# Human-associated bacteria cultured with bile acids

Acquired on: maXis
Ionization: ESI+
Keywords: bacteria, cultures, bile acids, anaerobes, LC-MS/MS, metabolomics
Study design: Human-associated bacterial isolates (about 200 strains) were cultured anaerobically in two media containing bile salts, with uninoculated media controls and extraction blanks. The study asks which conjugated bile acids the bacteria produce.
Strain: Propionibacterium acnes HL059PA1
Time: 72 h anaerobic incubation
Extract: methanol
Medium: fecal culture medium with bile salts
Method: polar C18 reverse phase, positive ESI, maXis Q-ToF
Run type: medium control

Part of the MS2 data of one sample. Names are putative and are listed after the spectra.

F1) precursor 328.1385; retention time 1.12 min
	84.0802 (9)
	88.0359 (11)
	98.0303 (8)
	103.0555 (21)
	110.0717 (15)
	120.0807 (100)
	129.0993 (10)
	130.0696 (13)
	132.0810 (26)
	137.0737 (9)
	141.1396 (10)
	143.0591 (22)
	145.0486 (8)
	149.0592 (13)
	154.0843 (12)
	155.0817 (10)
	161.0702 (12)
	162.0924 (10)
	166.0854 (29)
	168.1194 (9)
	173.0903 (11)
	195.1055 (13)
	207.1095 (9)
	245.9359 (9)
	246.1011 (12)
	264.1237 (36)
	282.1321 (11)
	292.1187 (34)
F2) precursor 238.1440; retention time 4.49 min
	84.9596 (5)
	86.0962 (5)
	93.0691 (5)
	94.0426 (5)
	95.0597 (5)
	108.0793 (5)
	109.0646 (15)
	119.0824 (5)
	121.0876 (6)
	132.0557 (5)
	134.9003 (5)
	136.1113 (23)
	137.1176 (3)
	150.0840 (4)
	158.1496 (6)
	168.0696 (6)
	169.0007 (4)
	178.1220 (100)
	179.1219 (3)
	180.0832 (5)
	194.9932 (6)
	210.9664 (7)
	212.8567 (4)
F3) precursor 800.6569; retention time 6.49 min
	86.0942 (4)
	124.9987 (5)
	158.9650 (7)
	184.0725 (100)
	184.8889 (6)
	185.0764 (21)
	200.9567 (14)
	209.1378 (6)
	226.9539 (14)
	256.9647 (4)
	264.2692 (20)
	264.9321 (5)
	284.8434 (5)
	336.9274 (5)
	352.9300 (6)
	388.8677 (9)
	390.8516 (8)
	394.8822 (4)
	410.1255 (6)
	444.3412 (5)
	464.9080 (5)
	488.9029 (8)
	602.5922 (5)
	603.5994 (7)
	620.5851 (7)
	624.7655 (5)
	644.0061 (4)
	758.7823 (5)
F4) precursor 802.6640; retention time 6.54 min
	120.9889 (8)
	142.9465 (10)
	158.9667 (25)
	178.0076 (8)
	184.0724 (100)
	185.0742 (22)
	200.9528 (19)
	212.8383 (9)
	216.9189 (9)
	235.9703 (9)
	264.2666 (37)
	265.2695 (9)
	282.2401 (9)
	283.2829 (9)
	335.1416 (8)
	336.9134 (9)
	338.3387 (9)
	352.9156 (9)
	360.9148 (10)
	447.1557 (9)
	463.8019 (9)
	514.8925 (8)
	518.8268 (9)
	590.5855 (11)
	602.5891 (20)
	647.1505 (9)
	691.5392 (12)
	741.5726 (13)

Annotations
F1 (328.1385): Ion formula C15H22NO7+; adduct and structure open.
Peaks:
84.0802 C5H10N+
120.0807 C8H10N+
132.0810 C9H10N+
145.0486 C6H9O4+
149.0592 C9H9O2+
166.0854 C9H12NO2+
264.1237 C14H18NO4+
282.1321 C14H20NO5+
292.1187 C15H18NO5+
F2 (238.1440): Ion formula C13H20NO3+; adduct and structure open. Confidence 0.98.
Peaks:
86.0962 C5H12N+
93.0691 C7H9+
109.0646 C7H9O+
136.1113 C9H14N+
178.1220 C11H16NO+
F3 (800.6569): [M+H]+ of PC O-38:2, C46H90NO7P (rule-based lipid annotation).
Peaks:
184.0725 C5H15NO4P+
264.2692 C18H34N+
F4 (802.6640): Lipid: PC O-38:1 (C46H92NO7P, [M+H]+). Only the total of carbons and double bonds is known.
Peaks:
184.0724 C5H15NO4P+
590.5855 C39H76NO2+
602.5891 C40H76NO2+
